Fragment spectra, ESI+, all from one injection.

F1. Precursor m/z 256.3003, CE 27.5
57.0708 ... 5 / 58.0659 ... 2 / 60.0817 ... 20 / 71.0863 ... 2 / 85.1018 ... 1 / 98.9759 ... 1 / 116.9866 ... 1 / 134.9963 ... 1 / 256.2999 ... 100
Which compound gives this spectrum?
Unassigned.

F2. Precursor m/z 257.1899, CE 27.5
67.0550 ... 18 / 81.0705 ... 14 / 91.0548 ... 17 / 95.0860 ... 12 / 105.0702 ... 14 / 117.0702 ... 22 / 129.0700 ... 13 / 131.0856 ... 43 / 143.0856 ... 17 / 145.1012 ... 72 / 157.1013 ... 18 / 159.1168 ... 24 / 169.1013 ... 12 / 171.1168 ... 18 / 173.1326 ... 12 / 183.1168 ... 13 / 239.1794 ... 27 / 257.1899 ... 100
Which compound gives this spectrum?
Level 3: related to the [M+H-H2O]+ ion of Androsterone, CC12CCC3C(CCC4CC(O)CCC43C)C1CCC2=O, with -CH4 (-16.0313 Da). That gives C18H25O+. Treat the relationship as a lead only.
Peak formulas, by exact mass: m/z 67.0550 C5H7+ (loss of C13H18O) | m/z 81.0705 C6H9+ (loss of C12H16O) | m/z 91.0548 C7H7+ (loss of C11H18O) | m/z 95.0860 C7H11+ (loss of C11H14O) | m/z 105.0702 C8H9+ (loss of C10H16O) | m/z 117.0702 C9H9+ (loss of C9H16O) | m/z 129.0700 C10H9+ (loss of C8H16O) | m/z 131.0856 C10H11+ (loss of C8H14O) | m/z 143.0856 C11H11+ (loss of C7H14O) | m/z 145.1012 C11H13+ (loss of C7H12O) | m/z 157.1013 C12H13+ (loss of C6H12O) | m/z 159.1168 C12H15+ (loss of C6H10O) | m/z 169.1013 C13H13+ (loss of C5H12O) | m/z 171.1168 C13H15+ (loss of C5H10O) | m/z 173.1326 C13H17+ (loss of C5H8O) | m/z 183.1168 C14H15+ (loss of C4H10O) | m/z 239.1794 C18H23+ (loss of H2O) | m/z 257.1899 C18H25O+ (precursor)

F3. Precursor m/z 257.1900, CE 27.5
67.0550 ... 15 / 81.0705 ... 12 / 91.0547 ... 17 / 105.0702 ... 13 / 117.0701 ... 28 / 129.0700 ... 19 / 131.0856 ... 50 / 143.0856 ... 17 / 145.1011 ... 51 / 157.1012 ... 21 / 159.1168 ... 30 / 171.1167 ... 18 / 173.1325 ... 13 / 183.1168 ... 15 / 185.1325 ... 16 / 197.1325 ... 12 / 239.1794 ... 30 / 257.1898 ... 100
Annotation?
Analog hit: Androsterone | CC12CCC3C(CCC4CC(O)CCC43C)C1CCC2=O | [M+H-H2O]+ | delta -16.0313 | -CH4. That gives C18H25O+. The scaffold is a hypothesis.
Peak formulas, by exact mass: m/z 67.0550 C5H7+ (loss of C13H18O) | m/z 81.0705 C6H9+ (loss of C12H16O) | m/z 91.0547 C7H7+ (loss of C11H18O) | m/z 105.0702 C8H9+ (loss of C10H16O) | m/z 117.0701 C9H9+ (loss of C9H16O) | m/z 129.0700 C10H9+ (loss of C8H16O) | m/z 131.0856 C10H11+ (loss of C8H14O) | m/z 143.0856 C11H11+ (loss of C7H14O) | m/z 145.1011 C11H13+ (loss of C7H12O) | m/z 157.1012 C12H13+ (loss of C6H12O) | m/z 159.1168 C12H15+ (loss of C6H10O) | m/z 171.1167 C13H15+ (loss of C5H10O) | m/z 173.1325 C13H17+ (loss of C5H8O) | m/z 183.1168 C14H15+ (loss of C4H10O) | m/z 185.1325 C14H17+ (loss of C4H8O) | m/z 197.1325 C15H17+ (loss of C3H8O) | m/z 239.1794 C18H23+ (loss of H2O) | m/z 257.1898 C18H25O+ (precursor)

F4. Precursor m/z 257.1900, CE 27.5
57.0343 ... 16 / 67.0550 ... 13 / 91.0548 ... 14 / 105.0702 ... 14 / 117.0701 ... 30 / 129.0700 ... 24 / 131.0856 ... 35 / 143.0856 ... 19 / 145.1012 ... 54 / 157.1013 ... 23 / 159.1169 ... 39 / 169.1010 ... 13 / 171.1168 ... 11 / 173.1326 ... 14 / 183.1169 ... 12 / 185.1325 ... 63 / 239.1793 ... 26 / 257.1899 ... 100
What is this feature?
Composition C18H25O+; not identified further.
Peak formulas, by exact mass: m/z 57.0343 C3H5O+ | m/z 67.0550 C5H7+ (loss of C13H18O) | m/z 91.0548 C7H7+ (loss of C11H18O) | m/z 105.0702 C8H9+ (loss of C10H16O) | m/z 117.0701 C9H9+ (loss of C9H16O) | m/z 129.0700 C10H9+ (loss of C8H16O) | m/z 131.0856 C10H11+ (loss of C8H14O) | m/z 143.0856 C11H11+ (loss of C7H14O) | m/z 145.1012 C11H13+ (loss of C7H12O) | m/z 157.1013 C12H13+ (loss of C6H12O) | m/z 159.1169 C12H15+ (loss of C6H10O) | m/z 169.1010 C13H13+ (loss of C5H12O) | m/z 171.1168 C13H15+ (loss of C5H10O) | m/z 173.1326 C13H17+ (loss of C5H8O) | m/z 183.1169 C14H15+ (loss of C4H10O) | m/z 185.1325 C14H17+ (loss of C4H8O) | m/z 239.1793 C18H23+ (loss of H2O) | m/z 257.1899 C18H25O+ (precursor)

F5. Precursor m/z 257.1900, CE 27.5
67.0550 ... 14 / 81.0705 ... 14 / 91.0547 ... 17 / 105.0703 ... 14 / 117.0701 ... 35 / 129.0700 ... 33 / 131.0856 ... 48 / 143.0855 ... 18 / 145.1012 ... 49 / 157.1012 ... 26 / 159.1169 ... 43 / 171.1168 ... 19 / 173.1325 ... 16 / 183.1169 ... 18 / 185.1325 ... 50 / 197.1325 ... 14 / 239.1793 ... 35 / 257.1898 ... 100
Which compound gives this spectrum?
Composition C18H25O+; not identified further.
Peak formulas, by exact mass: m/z 67.0550 C5H7+ (loss of C13H18O) | m/z 81.0705 C6H9+ (loss of C12H16O) | m/z 91.0547 C7H7+ (loss of C11H18O) | m/z 105.0703 C8H9+ (loss of C10H16O) | m/z 117.0701 C9H9+ (loss of C9H16O) | m/z 129.0700 C10H9+ (loss of C8H16O) | m/z 131.0856 C10H11+ (loss of C8H14O) | m/z 143.0855 C11H11+ (loss of C7H14O) | m/z 145.1012 C11H13+ (loss of C7H12O) | m/z 157.1012 C12H13+ (loss of C6H12O) | m/z 159.1169 C12H15+ (loss of C6H10O) | m/z 171.1168 C13H15+ (loss of C5H10O) | m/z 173.1325 C13H17+ (loss of C5H8O) | m/z 183.1169 C14H15+ (loss of C4H10O) | m/z 185.1325 C14H17+ (loss of C4H8O) | m/z 197.1325 C15H17+ (loss of C3H8O) | m/z 239.1793 C18H23+ (loss of H2O) | m/z 257.1898 C18H25O+ (precursor)

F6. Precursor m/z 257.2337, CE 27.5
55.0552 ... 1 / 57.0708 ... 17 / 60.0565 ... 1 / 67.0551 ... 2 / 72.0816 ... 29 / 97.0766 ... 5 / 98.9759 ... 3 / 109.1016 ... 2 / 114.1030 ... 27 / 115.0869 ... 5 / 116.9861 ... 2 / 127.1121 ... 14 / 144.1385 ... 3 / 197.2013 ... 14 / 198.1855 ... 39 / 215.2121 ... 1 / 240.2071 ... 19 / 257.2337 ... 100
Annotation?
Likely formula C13H28N4O ([M+H]+, ion C13H29N4O+). Likely class: Fatty Acyls.
Structure candidates for C13H28N4O [M+H]+, most likely first: CCCCCCCC(=O)NCCCCNC(=N)N (in silico): 19% | not listed: 81%
Peak formulas, by exact mass: m/z 57.0708 C4H9+ | m/z 67.0551 C5H7+ (loss of C8H22N4O) | m/z 72.0816 C4H10N+ (loss of C9H19N3O) | m/z 97.0766 C5H9N2+ (loss of C8H20N2O) | m/z 109.1016 C8H13+ (loss of C5H16N4O) | m/z 114.1030 C5H12N3+ (loss of C8H17NO) | m/z 115.0869 C5H11N2O+ (loss of C8H18N2) | m/z 127.1121 C8H15O+ (loss of C5H14N4) | m/z 144.1385 C8H18NO+ (loss of C5H11N3) | m/z 197.2013 C12H25N2+ (loss of CH4N2O) | m/z 198.1855 C12H24NO+ (loss of CH5N3) | m/z 240.2071 C13H26N3O+ (loss of NH3) | m/z 257.2337 C13H29N4O+ (precursor)

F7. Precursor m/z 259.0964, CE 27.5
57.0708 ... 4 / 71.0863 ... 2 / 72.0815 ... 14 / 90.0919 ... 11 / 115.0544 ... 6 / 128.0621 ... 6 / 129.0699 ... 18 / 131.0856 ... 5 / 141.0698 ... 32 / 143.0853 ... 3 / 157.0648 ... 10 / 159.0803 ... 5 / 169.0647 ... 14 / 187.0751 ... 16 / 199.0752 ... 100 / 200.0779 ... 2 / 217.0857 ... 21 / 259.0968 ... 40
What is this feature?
Composition C15H15O4+; not identified further.
Peak formulas, by exact mass: m/z 115.0544 C9H7+ (loss of C6H8O4) | m/z 129.0699 C10H9+ (loss of C5H6O4) | m/z 131.0856 C10H11+ (loss of C5H4O4) | m/z 141.0698 C11H9+ (loss of C4H6O4) | m/z 157.0648 C11H9O+ (loss of C4H6O3) | m/z 159.0803 C11H11O+ (loss of C4H4O3) | m/z 169.0647 C12H9O+ (loss of C3H6O3) | m/z 187.0751 C12H11O2+ (loss of C3H4O2) | m/z 199.0752 C13H11O2+ (loss of C2H4O2) | m/z 217.0857 C13H13O3+ (loss of C2H2O) | m/z 259.0968 C15H15O4+ (precursor)

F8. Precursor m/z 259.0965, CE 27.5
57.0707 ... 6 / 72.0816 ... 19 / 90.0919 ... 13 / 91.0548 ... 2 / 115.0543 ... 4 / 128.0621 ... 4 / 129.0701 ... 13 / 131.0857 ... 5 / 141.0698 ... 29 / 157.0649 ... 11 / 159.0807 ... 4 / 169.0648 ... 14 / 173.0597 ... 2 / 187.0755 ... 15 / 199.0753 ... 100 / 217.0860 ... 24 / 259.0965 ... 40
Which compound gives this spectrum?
Composition C15H15O4+; not identified further.
Peak formulas, by exact mass: m/z 57.0707 C4H9+ | m/z 129.0701 C10H9+ (loss of C5H6O4) | m/z 131.0857 C10H11+ (loss of C5H4O4) | m/z 141.0698 C11H9+ (loss of C4H6O4) | m/z 157.0649 C11H9O+ (loss of C4H6O3) | m/z 169.0648 C12H9O+ (loss of C3H6O3) | m/z 187.0755 C12H11O2+ (loss of C3H4O2) | m/z 199.0753 C13H11O2+ (loss of C2H4O2) | m/z 217.0860 C13H13O3+ (loss of C2H2O) | m/z 259.0965 C15H15O4+ (precursor)

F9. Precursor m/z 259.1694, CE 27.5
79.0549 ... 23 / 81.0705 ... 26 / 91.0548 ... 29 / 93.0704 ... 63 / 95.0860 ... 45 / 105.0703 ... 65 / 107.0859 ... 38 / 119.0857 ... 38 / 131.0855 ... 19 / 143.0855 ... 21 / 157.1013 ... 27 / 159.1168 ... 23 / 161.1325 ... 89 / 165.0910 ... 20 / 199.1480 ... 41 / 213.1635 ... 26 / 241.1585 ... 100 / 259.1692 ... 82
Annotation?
Composition C17H23O2+; not identified further.
Peak formulas, by exact mass: m/z 79.0549 C6H7+ (loss of C11H16O2) | m/z 81.0705 C6H9+ (loss of C11H14O2) | m/z 91.0548 C7H7+ (loss of C10H16O2) | m/z 93.0704 C7H9+ (loss of C10H14O2) | m/z 95.0860 C7H11+ (loss of C10H12O2) | m/z 105.0703 C8H9+ (loss of C9H14O2) | m/z 107.0859 C8H11+ (loss of C9H12O2) | m/z 119.0857 C9H11+ (loss of C8H12O2) | m/z 131.0855 C10H11+ (loss of C7H12O2) | m/z 143.0855 C11H11+ (loss of C6H12O2) | m/z 157.1013 C12H13+ (loss of C5H10O2) | m/z 159.1168 C12H15+ (loss of C5H8O2) | m/z 161.1325 C12H17+ (loss of C5H6O2) | m/z 165.0910 C10H13O2+ (loss of C7H10) | m/z 199.1480 C15H19+ (loss of C2H4O2) | m/z 213.1635 C16H21+ (loss of CH2O2) | m/z 241.1585 C17H21O+ (loss of H2O) | m/z 259.1692 C17H23O2+ (precursor)

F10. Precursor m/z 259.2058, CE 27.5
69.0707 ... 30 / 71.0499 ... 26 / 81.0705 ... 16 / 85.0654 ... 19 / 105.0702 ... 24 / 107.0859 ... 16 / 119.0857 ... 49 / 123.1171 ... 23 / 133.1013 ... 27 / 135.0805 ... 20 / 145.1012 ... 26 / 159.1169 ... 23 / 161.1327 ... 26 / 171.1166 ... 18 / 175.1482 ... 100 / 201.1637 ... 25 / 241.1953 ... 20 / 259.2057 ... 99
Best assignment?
Composition C18H27O+; not identified further.
Peak formulas, by exact mass: m/z 69.0707 C5H9+ (loss of C13H18O) | m/z 71.0499 C4H7O+ (loss of C14H20) | m/z 81.0705 C6H9+ (loss of C12H18O) | m/z 85.0654 C5H9O+ (loss of C13H18) | m/z 105.0702 C8H9+ (loss of C10H18O) | m/z 107.0859 C8H11+ (loss of C10H16O) | m/z 119.0857 C9H11+ (loss of C9H16O) | m/z 123.1171 C9H15+ (loss of C9H12O) | m/z 133.1013 C10H13+ (loss of C8H14O) | m/z 135.0805 C9H11O+ (loss of C9H16) | m/z 145.1012 C11H13+ (loss of C7H14O) | m/z 159.1169 C12H15+ (loss of C6H12O) | m/z 161.1327 C12H17+ (loss of C6H10O) | m/z 171.1166 C13H15+ (loss of C5H12O) | m/z 175.1482 C13H19+ (loss of C5H8O) | m/z 201.1637 C15H21+ (loss of C3H6O) | m/z 241.1953 C18H25+ (loss of H2O) | m/z 259.2057 C18H27O+ (precursor)

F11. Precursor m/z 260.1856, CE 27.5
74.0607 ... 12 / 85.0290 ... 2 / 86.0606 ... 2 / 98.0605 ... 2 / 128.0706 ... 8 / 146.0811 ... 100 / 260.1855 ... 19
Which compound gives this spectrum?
Composition C13H26NO4+; not identified further.
Peak formulas, by exact mass: m/z 74.0607 C3H8NO+ (loss of C10H18O3) | m/z 128.0706 C6H10NO2+ (loss of C7H16O2) | m/z 146.0811 C6H12NO3+ (loss of C7H14O) | m/z 260.1855 C13H26NO4+ (precursor)

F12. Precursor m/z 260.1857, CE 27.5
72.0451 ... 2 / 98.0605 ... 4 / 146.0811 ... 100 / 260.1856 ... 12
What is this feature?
Composition C13H26NO4+; not identified further.
Peak formulas, by exact mass: m/z 146.0811 C6H12NO3+ (loss of C7H14O) | m/z 260.1856 C13H26NO4+ (precursor)

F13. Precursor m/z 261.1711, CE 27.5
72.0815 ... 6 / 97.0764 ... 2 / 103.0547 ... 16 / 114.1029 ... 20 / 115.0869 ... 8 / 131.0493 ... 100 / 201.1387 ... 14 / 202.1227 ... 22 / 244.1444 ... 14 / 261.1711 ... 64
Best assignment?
Likely formula C14H20N4O ([M+H]+, ion C14H21N4O+).
Structure candidates for C14H20N4O [M+H]+, most likely first: N-[4-(diaminomethylideneamino)butyl]-3-phenylprop-2-enamide, N=C(N)NCCCCNC(=O)C=Cc1ccccc1 (in silico): 23% | not listed: 77%
Peak formulas, by exact mass: m/z 72.0815 C4H10N+ (loss of C10H11N3O) | m/z 103.0547 C8H7+ (loss of C6H14N4O) | m/z 114.1029 C5H12N3+ (loss of C9H9NO) | m/z 115.0869 C5H11N2O+ (loss of C9H10N2) | m/z 131.0493 C9H7O+ (loss of C5H14N4) | m/z 201.1387 C13H17N2+ (loss of CH4N2O) | m/z 202.1227 C13H16NO+ (loss of CH5N3) | m/z 244.1444 C14H18N3O+ (loss of NH3) | m/z 261.1711 C14H21N4O+ (precursor)

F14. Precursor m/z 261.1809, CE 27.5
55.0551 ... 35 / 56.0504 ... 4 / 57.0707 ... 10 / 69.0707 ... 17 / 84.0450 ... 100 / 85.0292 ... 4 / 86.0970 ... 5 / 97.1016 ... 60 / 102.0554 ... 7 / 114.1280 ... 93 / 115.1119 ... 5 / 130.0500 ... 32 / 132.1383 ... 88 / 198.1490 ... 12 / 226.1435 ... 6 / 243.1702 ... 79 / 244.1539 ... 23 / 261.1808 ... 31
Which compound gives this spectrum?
Likely formula C12H24N2O4 ([M+H]+, ion C12H25N2O4+).
Peak formulas, by exact mass: m/z 55.0551 C4H7+ | m/z 57.0707 C4H9+ | m/z 69.0707 C5H9+ (loss of C7H16N2O4) | m/z 84.0450 C4H6NO+ (loss of C8H19NO3) | m/z 86.0970 C5H12N+ (loss of C7H13NO4) | m/z 97.1016 C7H13+ (loss of C5H12N2O4) | m/z 102.0554 C4H8NO2+ (loss of C8H17NO2) | m/z 114.1280 C7H16N+ (loss of C5H9NO4) | m/z 115.1119 C7H15O+ (loss of C5H10N2O3) | m/z 130.0500 C5H8NO3+ (loss of C7H17NO) | m/z 132.1383 C7H18NO+ (loss of C5H7NO3) | m/z 198.1490 C11H20NO2+ (loss of CH5NO2) | m/z 226.1435 C12H20NO3+ (loss of H2O + NH3) | m/z 243.1702 C12H23N2O3+ (loss of H2O) | m/z 244.1539 C12H22NO4+ (loss of NH3) | m/z 261.1808 C12H25N2O4+ (precursor)

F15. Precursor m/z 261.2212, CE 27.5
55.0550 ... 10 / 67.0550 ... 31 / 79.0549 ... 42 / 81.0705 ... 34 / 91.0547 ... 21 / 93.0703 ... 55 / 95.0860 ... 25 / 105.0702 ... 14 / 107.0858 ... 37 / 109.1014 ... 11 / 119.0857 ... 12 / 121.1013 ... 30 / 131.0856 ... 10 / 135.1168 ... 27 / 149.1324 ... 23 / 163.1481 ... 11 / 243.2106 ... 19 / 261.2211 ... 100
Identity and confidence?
Composition C18H29O+; not identified further.
Peak formulas, by exact mass: m/z 55.0550 C4H7+ | m/z 67.0550 C5H7+ (loss of C13H22O) | m/z 79.0549 C6H7+ (loss of C12H22O) | m/z 81.0705 C6H9+ (loss of C12H20O) | m/z 91.0547 C7H7+ (loss of C11H22O) | m/z 93.0703 C7H9+ (loss of C11H20O) | m/z 95.0860 C7H11+ (loss of C11H18O) | m/z 105.0702 C8H9+ (loss of C10H20O) | m/z 107.0858 C8H11+ (loss of C10H18O) | m/z 109.1014 C8H13+ (loss of C10H16O) | m/z 119.0857 C9H11+ (loss of C9H18O) | m/z 121.1013 C9H13+ (loss of C9H16O) | m/z 131.0856 C10H11+ (loss of C8H18O) | m/z 135.1168 C10H15+ (loss of C8H14O) | m/z 149.1324 C11H17+ (loss of C7H12O) | m/z 163.1481 C12H19+ (loss of C6H10O) | m/z 243.2106 C18H27+ (loss of H2O) | m/z 261.2211 C18H29O+ (precursor)

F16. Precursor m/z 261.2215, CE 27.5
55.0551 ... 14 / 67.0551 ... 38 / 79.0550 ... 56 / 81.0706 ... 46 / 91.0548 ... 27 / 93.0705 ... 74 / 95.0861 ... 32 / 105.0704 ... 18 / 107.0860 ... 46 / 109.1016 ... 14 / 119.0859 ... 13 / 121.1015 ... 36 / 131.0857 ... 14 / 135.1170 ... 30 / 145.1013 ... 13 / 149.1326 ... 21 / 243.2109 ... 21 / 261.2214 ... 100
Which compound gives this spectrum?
Composition C18H29O+; not identified further.
Peak formulas, by exact mass: m/z 55.0551 C4H7+ | m/z 67.0551 C5H7+ (loss of C13H22O) | m/z 79.0550 C6H7+ (loss of C12H22O) | m/z 81.0706 C6H9+ (loss of C12H20O) | m/z 91.0548 C7H7+ (loss of C11H22O) | m/z 93.0705 C7H9+ (loss of C11H20O) | m/z 95.0861 C7H11+ (loss of C11H18O) | m/z 105.0704 C8H9+ (loss of C10H20O) | m/z 107.0860 C8H11+ (loss of C10H18O) | m/z 109.1016 C8H13+ (loss of C10H16O) | m/z 119.0859 C9H11+ (loss of C9H18O) | m/z 121.1015 C9H13+ (loss of C9H16O) | m/z 131.0857 C10H11+ (loss of C8H18O) | m/z 135.1170 C10H15+ (loss of C8H14O) | m/z 145.1013 C11H13+ (loss of C7H16O) | m/z 149.1326 C11H17+ (loss of C7H12O) | m/z 243.2109 C18H27+ (loss of H2O) | m/z 261.2214 C18H29O+ (precursor)

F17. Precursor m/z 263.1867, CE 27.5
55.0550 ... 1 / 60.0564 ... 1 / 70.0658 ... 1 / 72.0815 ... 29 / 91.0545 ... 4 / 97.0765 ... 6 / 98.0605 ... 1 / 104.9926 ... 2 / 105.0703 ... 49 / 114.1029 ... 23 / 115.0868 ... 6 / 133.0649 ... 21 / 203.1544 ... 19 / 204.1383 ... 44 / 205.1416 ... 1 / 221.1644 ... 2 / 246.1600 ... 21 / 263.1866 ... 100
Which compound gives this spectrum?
Likely formula C14H22N4O ([M+H]+, ion C14H23N4O+).
Structure candidates for C14H22N4O [M+H]+, most likely first: N=C(N)NCCCCNC(=O)CCc1ccccc1 (in silico): 19% | not listed: 81%
Peak formulas, by exact mass: m/z 72.0815 C4H10N+ (loss of C10H13N3O) | m/z 91.0545 C7H7+ (loss of C7H16N4O) | m/z 97.0765 C5H9N2+ (loss of C9H14N2O) | m/z 105.0703 C8H9+ (loss of C6H14N4O) | m/z 114.1029 C5H12N3+ (loss of C9H11NO) | m/z 115.0868 C5H11N2O+ (loss of C9H12N2) | m/z 133.0649 C9H9O+ (loss of C5H14N4) | m/z 203.1544 C13H19N2+ (loss of CH4N2O) | m/z 204.1383 C13H18NO+ (loss of CH5N3) | m/z 221.1644 C13H21N2O+ (loss of CH2N2) | m/z 246.1600 C14H20N3O+ (loss of NH3) | m/z 263.1866 C14H23N4O+ (precursor)

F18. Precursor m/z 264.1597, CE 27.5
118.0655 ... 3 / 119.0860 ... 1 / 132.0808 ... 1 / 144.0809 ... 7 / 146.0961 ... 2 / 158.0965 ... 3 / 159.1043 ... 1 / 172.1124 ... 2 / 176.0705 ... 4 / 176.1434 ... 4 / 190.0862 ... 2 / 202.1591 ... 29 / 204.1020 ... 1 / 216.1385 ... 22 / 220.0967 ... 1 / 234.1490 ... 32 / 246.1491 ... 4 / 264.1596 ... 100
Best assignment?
Composition C15H22NO3+; not identified further.
Peak formulas, by exact mass: m/z 118.0655 C8H8N+ (loss of C7H14O3) | m/z 132.0808 C9H10N+ (loss of C6H12O3) | m/z 144.0809 C10H10N+ (loss of C5H12O3) | m/z 146.0961 C10H12N+ (loss of C5H10O3) | m/z 158.0965 C11H12N+ (loss of C4H10O3) | m/z 172.1124 C12H14N+ (loss of C3H8O3) | m/z 176.0705 C10H10NO2+ (loss of C5H12O) | m/z 176.1434 C12H18N+ (loss of C3H4O3) | m/z 190.0862 C11H12NO2+ (loss of C4H10O) | m/z 202.1591 C14H20N+ (loss of CH2O3) | m/z 204.1020 C12H14NO2+ (loss of C3H8O) | m/z 216.1385 C14H18NO+ (loss of CH4O2) | m/z 234.1490 C14H20NO2+ (loss of CH2O) | m/z 246.1491 C15H20NO2+ (loss of H2O) | m/z 264.1596 C15H22NO3+ (precursor)

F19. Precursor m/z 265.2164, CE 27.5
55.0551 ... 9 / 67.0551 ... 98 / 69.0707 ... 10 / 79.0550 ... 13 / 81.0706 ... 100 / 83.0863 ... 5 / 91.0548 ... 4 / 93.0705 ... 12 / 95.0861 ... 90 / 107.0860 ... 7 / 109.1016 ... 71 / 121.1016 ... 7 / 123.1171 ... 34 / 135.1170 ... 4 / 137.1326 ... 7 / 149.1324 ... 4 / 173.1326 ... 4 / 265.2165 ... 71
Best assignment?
Composition C17H29O2+; not identified further.
Peak formulas, by exact mass: m/z 55.0551 C4H7+ | m/z 67.0551 C5H7+ (loss of C12H22O2) | m/z 69.0707 C5H9+ (loss of C12H20O2) | m/z 79.0550 C6H7+ (loss of C11H22O2) | m/z 81.0706 C6H9+ (loss of C11H20O2) | m/z 83.0863 C6H11+ (loss of C11H18O2) | m/z 91.0548 C7H7+ (loss of C10H22O2) | m/z 93.0705 C7H9+ (loss of C10H20O2) | m/z 95.0861 C7H11+ (loss of C10H18O2) | m/z 107.0860 C8H11+ (loss of C9H18O2) | m/z 109.1016 C8H13+ (loss of C9H16O2) | m/z 121.1016 C9H13+ (loss of C8H16O2) | m/z 123.1171 C9H15+ (loss of C8H14O2) | m/z 135.1170 C10H15+ (loss of C7H14O2) | m/z 137.1326 C10H17+ (loss of C7H12O2) | m/z 149.1324 C11H17+ (loss of C6H12O2) | m/z 265.2165 C17H29O2+ (precursor)

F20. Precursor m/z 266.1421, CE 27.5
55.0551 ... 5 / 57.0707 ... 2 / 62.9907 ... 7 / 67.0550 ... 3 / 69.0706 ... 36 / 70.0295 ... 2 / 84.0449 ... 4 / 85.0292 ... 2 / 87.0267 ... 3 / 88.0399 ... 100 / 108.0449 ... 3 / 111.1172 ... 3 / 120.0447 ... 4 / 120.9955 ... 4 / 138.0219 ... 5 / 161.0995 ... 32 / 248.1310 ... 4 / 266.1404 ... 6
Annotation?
Likely formula C11H23NO4S ([M+H]+, ion C11H24NO4S+).
Peak formulas, by exact mass: m/z 55.0551 C4H7+ | m/z 62.9907 CH3OS+ | m/z 69.0706 C5H9+ (loss of C6H15NO4S) | m/z 88.0399 C3H6NO2+ (loss of C8H18O2S) | m/z 120.0447 C7H6NO+ (loss of C4H18O3S) | m/z 138.0219 C3H8NO3S+ (loss of C8H16O) | m/z 161.0995 C8H17OS+ (loss of C3H7NO3) | m/z 248.1310 C11H22NO3S+ (loss of H2O) | m/z 266.1404 C11H24NO4S+ (precursor)

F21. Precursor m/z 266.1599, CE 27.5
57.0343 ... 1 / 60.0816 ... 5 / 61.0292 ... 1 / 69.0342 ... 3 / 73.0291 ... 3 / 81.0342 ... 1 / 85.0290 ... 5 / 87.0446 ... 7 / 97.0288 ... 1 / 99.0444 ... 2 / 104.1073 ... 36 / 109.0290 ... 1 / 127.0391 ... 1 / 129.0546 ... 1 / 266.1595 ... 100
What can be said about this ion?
Likely formula C11H24NO6 ([M]+, ion C11H24NO6+).
Structure candidates for C11H24NO6 [M]+, most likely first: C[N+](C)(C)CCOC1OC(CO)C(O)C(O)C1O: 45% | C[N+](C)(C)CCOCC1OC(O)C(O)C(O)C1O: 19% | not listed: 36%
Peak formulas, by exact mass: m/z 60.0816 C3H10N+ | m/z 69.0342 C4H5O+ (loss of C7H19NO5) | m/z 73.0291 C3H5O2+ (loss of C8H19NO4) | m/z 85.0290 C4H5O2+ (loss of C7H19NO4) | m/z 87.0446 C4H7O2+ (loss of C7H17NO4) | m/z 97.0288 C5H5O2+ (loss of C6H19NO4) | m/z 99.0444 C5H7O2+ (loss of C6H17NO4) | m/z 104.1073 C5H14NO+ (loss of C6H10O5) | m/z 266.1595 C11H24NO6+ (precursor)

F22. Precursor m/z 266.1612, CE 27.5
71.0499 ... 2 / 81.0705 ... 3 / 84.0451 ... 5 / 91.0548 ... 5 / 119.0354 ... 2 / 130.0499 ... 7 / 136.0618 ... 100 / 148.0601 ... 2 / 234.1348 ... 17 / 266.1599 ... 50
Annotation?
Likely formula C12H19N5O2 ([M+H]+, ion C12H20N5O2+).
Peak formulas, by exact mass: m/z 84.0451 C4H6NO+ (loss of C8H14N4O) | m/z 91.0548 C7H7+ (loss of C5H13N5O2) | m/z 136.0618 C5H6N5+ (loss of C7H14O2) | m/z 234.1348 C11H16N5O+ (loss of CH4O) | m/z 266.1599 C12H20N5O2+ (precursor)

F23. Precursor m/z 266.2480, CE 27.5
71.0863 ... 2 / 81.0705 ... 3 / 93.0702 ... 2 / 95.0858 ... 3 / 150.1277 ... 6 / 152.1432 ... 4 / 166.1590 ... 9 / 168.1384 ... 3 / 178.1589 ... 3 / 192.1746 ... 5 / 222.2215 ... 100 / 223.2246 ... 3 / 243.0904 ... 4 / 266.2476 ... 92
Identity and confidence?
Composition C17H32NO+; not identified further.
Peak formulas, by exact mass: m/z 150.1277 C10H16N+ (loss of C7H16O) | m/z 166.1590 C11H20N+ (loss of C6H12O) | m/z 192.1746 C13H22N+ (loss of C4H10O) | m/z 222.2215 C15H28N+ (loss of C2H4O) | m/z 266.2476 C17H32NO+ (precursor)

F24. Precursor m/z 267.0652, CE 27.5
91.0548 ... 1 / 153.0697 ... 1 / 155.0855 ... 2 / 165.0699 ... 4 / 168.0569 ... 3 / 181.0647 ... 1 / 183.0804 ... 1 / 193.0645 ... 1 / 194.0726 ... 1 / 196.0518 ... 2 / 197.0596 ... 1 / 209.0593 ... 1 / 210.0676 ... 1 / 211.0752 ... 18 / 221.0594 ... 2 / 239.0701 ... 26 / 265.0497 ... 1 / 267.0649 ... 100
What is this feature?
Level 3: related to the [M+H-H2O]+ ion of 2',5'-dihydroxychalcone, O=C(C=Cc1ccccc1)c1cc(O)ccc1O, with +CO2 (+43.9898 Da). That gives C16H11O4+. The formula is firmer than the structure.
Peak formulas, by exact mass: m/z 153.0697 C12H9+ (loss of C4H2O4) | m/z 165.0699 C13H9+ (loss of C3H2O4) | m/z 181.0647 C13H9O+ (loss of C3H2O3) | m/z 197.0596 C13H9O2+ (loss of C3H2O2) | m/z 209.0593 C14H9O2+ (loss of C2H2O2) | m/z 211.0752 C14H11O2+ (loss of C2O2) | m/z 221.0594 C15H9O2+ (loss of CH2O2) | m/z 239.0701 C15H11O3+ (loss of CO) | m/z 267.0649 C16H11O4+ (precursor)

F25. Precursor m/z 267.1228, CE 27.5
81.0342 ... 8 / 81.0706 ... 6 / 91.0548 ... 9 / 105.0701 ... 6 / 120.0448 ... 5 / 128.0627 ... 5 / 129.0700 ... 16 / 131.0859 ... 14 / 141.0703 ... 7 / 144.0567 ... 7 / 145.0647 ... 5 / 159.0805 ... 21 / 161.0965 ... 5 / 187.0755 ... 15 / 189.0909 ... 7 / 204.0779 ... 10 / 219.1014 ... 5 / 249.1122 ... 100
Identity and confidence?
Likely formula C14H18O5 ([M+H]+, ion C14H19O5+).
Peak formulas, by exact mass: m/z 81.0342 C5H5O+ (loss of C9H14O4) | m/z 81.0706 C6H9+ (loss of C8H10O5) | m/z 91.0548 C7H7+ (loss of C7H12O5) | m/z 105.0701 C8H9+ (loss of C6H10O5) | m/z 129.0700 C10H9+ (loss of C4H10O5) | m/z 131.0859 C10H11+ (loss of C4H8O5) | m/z 141.0703 C11H9+ (loss of C3H10O5) | m/z 145.0647 C10H9O+ (loss of C4H10O4) | m/z 159.0805 C11H11O+ (loss of C3H8O4) | m/z 161.0965 C11H13O+ (loss of C3H6O4) | m/z 187.0755 C12H11O2+ (loss of C2H8O3) | m/z 189.0909 C12H13O2+ (loss of C2H6O3) | m/z 204.0779 C12H12O3+• | m/z 219.1014 C13H15O3+ (loss of CH4O2) | m/z 249.1122 C14H17O4+ (loss of H2O)

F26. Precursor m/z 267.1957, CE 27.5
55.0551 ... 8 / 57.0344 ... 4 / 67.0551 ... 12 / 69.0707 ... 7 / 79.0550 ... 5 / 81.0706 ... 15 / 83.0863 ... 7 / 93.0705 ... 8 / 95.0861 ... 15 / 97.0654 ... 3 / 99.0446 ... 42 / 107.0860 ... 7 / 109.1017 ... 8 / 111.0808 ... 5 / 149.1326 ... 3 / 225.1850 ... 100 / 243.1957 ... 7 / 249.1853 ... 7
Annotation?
Ion formula probably C16H27O3+.
Peak formulas, by exact mass: m/z 55.0551 C4H7+ | m/z 67.0551 C5H7+ | m/z 69.0707 C5H9+ (loss of C11H18O3) | m/z 79.0550 C6H7+ (loss of C10H20O3) | m/z 81.0706 C6H9+ (loss of C10H18O3) | m/z 83.0863 C6H11+ (loss of C10H16O3) | m/z 93.0705 C7H9+ (loss of C9H18O3) | m/z 95.0861 C7H11+ (loss of C9H16O3) | m/z 99.0446 C5H7O2+ (loss of C11H20O) | m/z 107.0860 C8H11+ (loss of C8H16O3) | m/z 109.1017 C8H13+ (loss of C8H14O3) | m/z 111.0808 C7H11O+ (loss of C9H16O2) | m/z 225.1850 C14H25O2+ (loss of C2H2O) | m/z 249.1853 C16H25O2+ (loss of H2O)

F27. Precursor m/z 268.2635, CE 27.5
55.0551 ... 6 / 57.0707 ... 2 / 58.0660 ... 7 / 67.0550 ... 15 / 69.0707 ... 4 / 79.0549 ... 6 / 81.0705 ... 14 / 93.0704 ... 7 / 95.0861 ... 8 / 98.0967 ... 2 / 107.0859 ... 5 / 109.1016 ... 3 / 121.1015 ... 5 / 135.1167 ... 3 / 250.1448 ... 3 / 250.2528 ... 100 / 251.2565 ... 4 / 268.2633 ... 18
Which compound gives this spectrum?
Composition C17H34NO+; not identified further.
Peak formulas, by exact mass: m/z 55.0551 C4H7+ | m/z 58.0660 C3H8N+ | m/z 67.0550 C5H7+ | m/z 69.0707 C5H9+ (loss of C12H25NO) | m/z 79.0549 C6H7+ (loss of C11H27NO) | m/z 81.0705 C6H9+ (loss of C11H25NO) | m/z 93.0704 C7H9+ (loss of C10H25NO) | m/z 95.0861 C7H11+ (loss of C10H23NO) | m/z 107.0859 C8H11+ (loss of C9H23NO) | m/z 121.1015 C9H13+ (loss of C8H21NO) | m/z 250.2528 C17H32N+ (loss of H2O) | m/z 268.2633 C17H34NO+ (precursor)

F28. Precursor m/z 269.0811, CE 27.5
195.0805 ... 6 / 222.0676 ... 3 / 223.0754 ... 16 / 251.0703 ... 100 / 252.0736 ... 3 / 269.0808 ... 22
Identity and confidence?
Likely formula C16H12O4 ([M+H]+, ion C16H13O4+).
Structure candidates for C16H12O4 [M+H]+, most likely first: 6-(3,4-dihydroxyphenyl)naphthalene-2,3-diol, Oc1ccc(-c2ccc3cc(O)c(O)cc3c2)cc1O: 34% | Oc1cc2c(cc1O)=CC=c1cc(O)c(O)cc1=CC=2: 17% | 6-(3,4-dihydroxyphenyl)naphthalene-1,2-diol, Oc1ccc(-c2ccc3c(O)c(O)ccc3c2)cc1O: 5% | 6-(2,3-dihydroxyphenyl)naphthalene-1,2-diol, Oc1cccc(-c2ccc3c(O)c(O)ccc3c2)c1O: 4% | not listed: 40%
Peak formulas, by exact mass: m/z 195.0805 C14H11O+ (loss of C2H2O3) | m/z 223.0754 C15H11O2+ (loss of CH2O2) | m/z 251.0703 C16H11O3+ (loss of H2O) | m/z 269.0808 C16H13O4+ (precursor)

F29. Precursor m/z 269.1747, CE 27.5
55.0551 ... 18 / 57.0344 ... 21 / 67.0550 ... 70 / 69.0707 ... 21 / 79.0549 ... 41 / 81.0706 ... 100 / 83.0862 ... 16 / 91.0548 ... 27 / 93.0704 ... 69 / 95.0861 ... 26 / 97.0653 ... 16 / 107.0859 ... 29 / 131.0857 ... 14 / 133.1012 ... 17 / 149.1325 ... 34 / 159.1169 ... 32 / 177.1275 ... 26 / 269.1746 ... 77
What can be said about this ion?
Composition C15H25O4+; not identified further.
Peak formulas, by exact mass: m/z 55.0551 C4H7+ | m/z 57.0344 C3H5O+ | m/z 67.0550 C5H7+ | m/z 69.0707 C5H9+ | m/z 79.0549 C6H7+ (loss of C9H18O4) | m/z 81.0706 C6H9+ (loss of C9H16O4) | m/z 83.0862 C6H11+ (loss of C9H14O4) | m/z 91.0548 C7H7+ (loss of C8H18O4) | m/z 93.0704 C7H9+ (loss of C8H16O4) | m/z 95.0861 C7H11+ (loss of C8H14O4) | m/z 97.0653 C6H9O+ (loss of C9H16O3) | m/z 107.0859 C8H11+ (loss of C7H14O4) | m/z 131.0857 C10H11+ (loss of C5H14O4) | m/z 133.1012 C10H13+ (loss of C5H12O4) | m/z 149.1325 C11H17+ (loss of C4H8O4) | m/z 159.1169 C12H15+ (loss of C3H10O4) | m/z 177.1275 C12H17O+ (loss of C3H8O3) | m/z 269.1746 C15H25O4+ (precursor)

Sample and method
Species named by the depositors: Rostellularia procumbens
MS platform: Q Exactive
Title: Reference metabolome of Rostellularia procumbens, several tissues, redundant spectra removed
